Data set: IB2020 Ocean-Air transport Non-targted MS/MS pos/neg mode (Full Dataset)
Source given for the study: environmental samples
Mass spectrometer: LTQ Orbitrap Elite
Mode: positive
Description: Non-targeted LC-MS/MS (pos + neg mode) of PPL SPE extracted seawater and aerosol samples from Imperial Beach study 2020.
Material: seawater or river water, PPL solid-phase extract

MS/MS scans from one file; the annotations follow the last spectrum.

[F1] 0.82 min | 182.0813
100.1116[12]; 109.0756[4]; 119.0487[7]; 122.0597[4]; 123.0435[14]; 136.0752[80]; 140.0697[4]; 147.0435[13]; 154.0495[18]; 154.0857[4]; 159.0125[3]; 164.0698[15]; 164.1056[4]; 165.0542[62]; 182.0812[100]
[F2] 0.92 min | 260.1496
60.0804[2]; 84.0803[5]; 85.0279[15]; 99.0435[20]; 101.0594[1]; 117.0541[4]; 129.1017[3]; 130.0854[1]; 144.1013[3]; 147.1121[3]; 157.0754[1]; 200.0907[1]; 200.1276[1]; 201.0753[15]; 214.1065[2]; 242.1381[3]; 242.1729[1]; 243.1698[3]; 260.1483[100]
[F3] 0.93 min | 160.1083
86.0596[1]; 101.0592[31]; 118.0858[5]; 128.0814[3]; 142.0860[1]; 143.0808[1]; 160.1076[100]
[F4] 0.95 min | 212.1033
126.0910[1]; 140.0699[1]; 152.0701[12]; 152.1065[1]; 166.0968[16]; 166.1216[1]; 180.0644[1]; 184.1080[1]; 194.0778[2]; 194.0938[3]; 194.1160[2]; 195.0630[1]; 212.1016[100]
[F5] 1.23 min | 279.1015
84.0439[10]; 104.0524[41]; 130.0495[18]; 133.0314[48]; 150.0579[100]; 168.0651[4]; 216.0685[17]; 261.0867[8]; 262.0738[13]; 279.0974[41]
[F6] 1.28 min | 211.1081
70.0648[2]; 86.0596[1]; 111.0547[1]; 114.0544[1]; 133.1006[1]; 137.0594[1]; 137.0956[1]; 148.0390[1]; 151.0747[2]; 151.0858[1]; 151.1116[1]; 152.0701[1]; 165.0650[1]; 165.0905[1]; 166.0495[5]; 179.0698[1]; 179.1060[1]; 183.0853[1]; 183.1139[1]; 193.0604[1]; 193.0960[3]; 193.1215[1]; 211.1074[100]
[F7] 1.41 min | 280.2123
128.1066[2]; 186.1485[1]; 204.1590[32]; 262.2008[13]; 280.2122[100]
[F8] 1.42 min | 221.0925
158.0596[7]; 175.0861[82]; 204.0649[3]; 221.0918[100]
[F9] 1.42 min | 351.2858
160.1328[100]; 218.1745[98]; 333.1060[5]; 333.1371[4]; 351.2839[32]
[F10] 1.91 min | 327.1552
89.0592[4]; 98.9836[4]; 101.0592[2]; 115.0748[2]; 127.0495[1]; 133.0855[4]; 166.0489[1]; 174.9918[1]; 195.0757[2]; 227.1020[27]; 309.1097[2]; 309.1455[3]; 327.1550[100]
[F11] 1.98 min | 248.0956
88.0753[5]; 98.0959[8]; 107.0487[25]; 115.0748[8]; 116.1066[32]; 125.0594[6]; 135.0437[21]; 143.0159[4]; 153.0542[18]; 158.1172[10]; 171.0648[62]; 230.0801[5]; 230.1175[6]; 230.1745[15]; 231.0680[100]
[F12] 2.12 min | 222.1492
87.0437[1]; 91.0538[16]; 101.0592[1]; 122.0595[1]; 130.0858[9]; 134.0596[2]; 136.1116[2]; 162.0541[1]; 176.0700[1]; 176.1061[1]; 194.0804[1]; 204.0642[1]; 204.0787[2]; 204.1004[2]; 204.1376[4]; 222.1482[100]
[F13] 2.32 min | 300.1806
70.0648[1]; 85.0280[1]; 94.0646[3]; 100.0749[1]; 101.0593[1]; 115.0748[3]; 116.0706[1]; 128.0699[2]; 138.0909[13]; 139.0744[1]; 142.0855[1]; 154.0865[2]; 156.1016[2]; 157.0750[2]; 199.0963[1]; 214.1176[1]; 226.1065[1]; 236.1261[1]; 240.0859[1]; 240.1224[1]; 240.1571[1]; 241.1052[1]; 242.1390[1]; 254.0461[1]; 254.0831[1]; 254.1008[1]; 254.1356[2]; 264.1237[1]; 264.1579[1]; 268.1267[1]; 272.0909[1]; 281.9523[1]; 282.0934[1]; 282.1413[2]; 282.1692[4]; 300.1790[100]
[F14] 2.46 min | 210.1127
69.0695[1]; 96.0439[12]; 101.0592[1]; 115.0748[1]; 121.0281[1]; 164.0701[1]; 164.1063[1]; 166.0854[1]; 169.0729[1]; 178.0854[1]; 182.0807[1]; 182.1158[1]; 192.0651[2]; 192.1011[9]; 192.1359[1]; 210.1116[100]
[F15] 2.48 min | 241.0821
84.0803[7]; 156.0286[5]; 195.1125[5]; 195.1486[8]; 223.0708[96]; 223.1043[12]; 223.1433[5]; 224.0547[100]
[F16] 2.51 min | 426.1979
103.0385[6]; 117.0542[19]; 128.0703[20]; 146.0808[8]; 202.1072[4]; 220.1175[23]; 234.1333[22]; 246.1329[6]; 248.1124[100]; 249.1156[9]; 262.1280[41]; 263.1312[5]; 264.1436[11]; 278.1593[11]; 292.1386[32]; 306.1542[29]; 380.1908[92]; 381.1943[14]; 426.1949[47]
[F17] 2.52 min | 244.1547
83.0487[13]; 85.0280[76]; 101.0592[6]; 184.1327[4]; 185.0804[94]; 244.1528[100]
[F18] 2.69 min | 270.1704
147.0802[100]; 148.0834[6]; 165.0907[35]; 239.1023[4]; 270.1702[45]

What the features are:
F1 (182.0813): [M+H]+ of C9H11NO3. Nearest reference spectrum Tyrosine, c1cc(CC(N)C(=O)O)ccc1O; the fit is partial, so an isomer is as likely.
Peaks: 182.0812: precursor | 165.0542: C9H9O3+ (loss of NH3) | 147.0435: C9H7O2+ (loss of H2O + NH3) | 136.0752: C8H10NO+ (loss of CH2O2) | 123.0435: C7H7O2+ (loss of C2H5NO) | 119.0487: C8H7O+ (loss of CH5NO2)
F2 (260.1496): [M+H]+ of CAR 5:1;O, C12H21NO5 (rule-based lipid annotation).
Peaks: 260.1483: precursor | 242.1381: C12H20NO4+ (loss of H2O) | 214.1065: C10H16NO4+ (loss of C2H6O) | 201.0753: C9H13O5+ (loss of C3H9N) | 200.1276: C10H18NO3+ (loss of C2H4O2) | 200.0907: C9H14NO4+ (loss of C3H8O) | 144.1013: C7H14NO2+ | 130.0854: C6H12NO2+ | 117.0541: C5H9O3+ | 101.0594: C5H9O2+ | 99.0435: C5H7O2+ | 85.0279: C4H5O2+ | 84.0803: C5H10N+ | 60.0804: C3H10N+
F3 (160.1083): Likely formula C6H13N3O2 ([M+H]+, ion C6H14N3O2+).
Candidates for C6H13N3O2 [M+H]+, with the chance of each: Guanidinobutyric acid methyl ester, COC(=O)CCCNC(=N)N 0.37 | delta-guanidinovaleric acid, N=C(N)NCCCCC(=O)O 0.07 | not listed 0.56
Peaks: 160.1076: precursor | 143.0808: C6H11N2O2+ (loss of NH3) | 128.0814: C5H10N3O+ (loss of CH4O) | 118.0858: C5H12NO2+ (loss of CH2N2) | 101.0592: C5H9O2+ (loss of CH5N3) | 86.0596: C4H8NO+ (loss of C2H6N2O)
F4 (212.1033): Likely formula C9H13N3O3 ([M+H]+, ion C9H14N3O3+).
Peaks: 212.1016: precursor | 184.1080: C8H14N3O2+ (loss of CO) | 166.0968: C8H12N3O+ (loss of CH2O2) | 152.0701: C8H10NO2+ (loss of CH4N2O) | 140.0699: C7H10NO2+ (loss of C2H4N2O) | 126.0910: C7H12NO+ (loss of C2H2N2O2)
F5 (279.1015): [M+H]+, C10H18N2O5S, CSCCC(NC(=O)CCC(N)C(=O)O)C(=O)O, gamma-Glutamylmethionine [level 2].
Peaks: 279.0974: precursor | 262.0738: C10H16NO5S+ (loss of NH3) | 216.0685: C9H14NO3S+ (loss of CH5NO2) | 168.0651: C8H10NO3+ | 150.0579: C5H12NO2S+ (piece *NC(CCSC)C(=O)O) | 133.0314: C5H9O2S+ (piece *C(CCSC)C(=O)O) | 130.0495: C5H8NO3+ (piece *C(=O)CCC(N)C(=O)O) | 104.0524: C4H10NS+ | 84.0439: C4H6NO+
F6 (211.1081): Ion formula C10H15N2O3+; adduct and structure open. Likely class: Carboxylic acids and derivatives.
Peaks: 211.1074: precursor | 193.0960: C10H13N2O2+ (loss of H2O) | 166.0495: C8H8NO3+ (loss of C2H7N) | 165.0650: C8H9N2O2+ (loss of C2H6O) | 152.0701: C8H10NO2+ (loss of C2H5NO) | 151.0858: C8H11N2O+ (loss of C2H4O2) | 151.0747: C9H11O2+ (loss of CH4N2O) | 148.0390: C8H6NO2+ (loss of C2H9NO) | 137.0956: C9H13O+ (loss of CH2N2O2) | 137.0594: C8H9O2+ (loss of C2H6N2O) | 114.0544: C5H8NO2+ (loss of C5H7NO) | 111.0547: C5H7N2O+ | 86.0596: C4H8NO+ | 70.0648: C4H8N+
F7 (280.2123): Likely formula C13H29NO5 ([M+H]+, ion C13H30NO5+).
Peaks: 280.2122: precursor | 262.2008: C13H28NO4+ (loss of H2O) | 204.1590: C10H22NO3+ (loss of C3H8O2) | 186.1485: C10H20NO2+ (loss of C3H10O3) | 128.1066: C7H14NO+
F8 (221.0925): Ion formula C11H13N2O3+; adduct and structure open.
Peaks: 221.0918: precursor | 204.0649: C11H10NO3+ (loss of NH3) | 175.0861: C10H11N2O+ (loss of CH2O2) | 158.0596: C10H8NO+ (loss of CH5NO2)
F9 (351.2858): Likely formula C17H38N2O5 ([M+H]+, ion C17H39N2O5+).
Candidates for C17H38N2O5 [M+H]+, with the chance of each: CC(O)COC(C)CN(CCN(CC(C)O)CC(C)O)CC(C)O 0.57 | not listed 0.43
Peaks: 351.2839: precursor | 218.1745: C11H24NO3+ | 160.1328: C8H18NO2+
F10 (327.1552): Likely formula C15H22N2O6 ([M+H]+, ion C15H23N2O6+).
Peaks: 327.1550: precursor | 227.1020: C10H15N2O4+ | 195.0757: C9H11N2O3+ | 166.0489: C8H8NO3+ | 133.0855: C6H13O3+ | 127.0495: C5H7N2O2+ | 115.0748: C6H11O2+ | 101.0592: C5H9O2+ | 89.0592: C4H9O2+
F11 (248.0956): Best ion formula, uncertain: C10H18NO4S+.
Peaks: 231.0680: C10H15O4S+ (loss of NH3) | 171.0648: C8H11O4+ (loss of C2H7NS) | 158.1172: C8H16NO2+ (loss of C2H2O2S) | 153.0542: C8H9O3+ (loss of C2H9NOS) | 143.0159: C6H7O2S+ | 135.0437: C8H7O2+ | 125.0594: C7H9O2+ | 115.0748: C6H11O2+ | 107.0487: C7H7O+
F12 (222.1492): Ion formula C13H20NO2+; adduct and structure open.
Peaks: 222.1482: precursor | 204.1376: C13H18NO+ (loss of H2O) | 176.1061: C11H14NO+ (loss of C2H6O) | 136.1116: C9H14N+ (loss of C4H6O2) | 134.0596: C8H8NO+ (loss of C5H12O) | 130.0858: C6H12NO2+ (loss of C7H8) | 122.0595: C7H8NO+ | 101.0592: C5H9O2+ | 91.0538: C7H7+ | 87.0437: C4H7O2+
F13 (300.1806): Ion formula C15H26NO5+; adduct and structure open.
Peaks: 300.1790: precursor | 282.1692: C15H24NO4+ (loss of H2O) | 264.1579: C15H22NO3+ (loss of 2 H2O) | 241.1052: C12H17O5+ (loss of C3H9N) | 240.1224: C12H18NO4+ (loss of C3H8O) | 226.1065: C11H16NO4+ (loss of C4H10O) | 199.0963: C10H15O4+ | 156.1016: C8H14NO2+ | 154.0865: C8H12NO2+ | 142.0855: C7H12NO2+ | 139.0744: C8H11O2+ | 138.0909: C8H12NO+ | 128.0699: C6H10NO2+ | 116.0706: C5H10NO2+ | 115.0748: C6H11O2+ | 101.0593: C5H9O2+ | 100.0749: C5H10NO+ | 94.0646: C6H8N+ | 85.0280: C4H5O2+ | 70.0648: C4H8N+
F14 (210.1127): Ion formula C11H16NO3+; adduct and structure open.
Peaks: 210.1116: precursor | 192.1011: C11H14NO2+ (loss of H2O) | 182.0807: C9H12NO3+ (loss of C2H4) | 178.0854: C10H12NO2+ (loss of CH4O) | 166.0854: C9H12NO2+ (loss of C2H4O) | 164.1063: C10H14NO+ (loss of CH2O2) | 164.0701: C9H10NO2+ (loss of C2H6O) | 121.0281: C7H5O2+ (loss of C4H11NO) | 115.0748: C6H11O2+ (loss of C5H5NO) | 101.0592: C5H9O2+ | 96.0439: C5H6NO+ | 69.0695: C5H9+
F15 (241.0821): Likely formula C10H12N2O5 ([M+H]+, ion C10H13N2O5+).
Peaks: 224.0547: C10H10NO5+ (loss of NH3) | 223.0708: C10H11N2O4+ (loss of H2O) | 156.0286: C6H6NO4+ (loss of C4H7NO) | 84.0803: C5H10N+
F16 (426.1979): Ion formula C17H32NO11+; adduct and structure open.
Peaks: 426.1949: precursor | 380.1908: C16H30NO9+ (loss of CH2O2) | 306.1542: C13H24NO7+ | 292.1386: C12H22NO7+ | 278.1593: C12H24NO6+ | 264.1436: C11H22NO6+ | 262.1280: C11H20NO6+ | 248.1124: C10H18NO6+ | 246.1329: C11H20NO5+ | 234.1333: C10H20NO5+ | 220.1175: C9H18NO5+ | 202.1072: C9H16NO4+ | 146.0808: C6H12NO3+ | 128.0703: C6H10NO2+ | 117.0542: C5H9O3+ | 103.0385: C4H7O3+
F17 (244.1547): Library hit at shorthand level: CAR 5:1 | C12H22NO4 | [M]+. The chain is known only by its carbons and double bonds.
Peaks: 244.1528: precursor | 185.0804: C9H13O4+ (loss of C3H9N) | 101.0592: C5H9O2+ | 85.0280: C4H5O2+ | 83.0487: C5H7O+
F18 (270.1704): Likely formula C14H20O4 ([M+NH4]+, ion C14H24NO4+).
Peaks: 270.1702: precursor | 165.0907: C10H13O2+ | 147.0802: C10H11O+
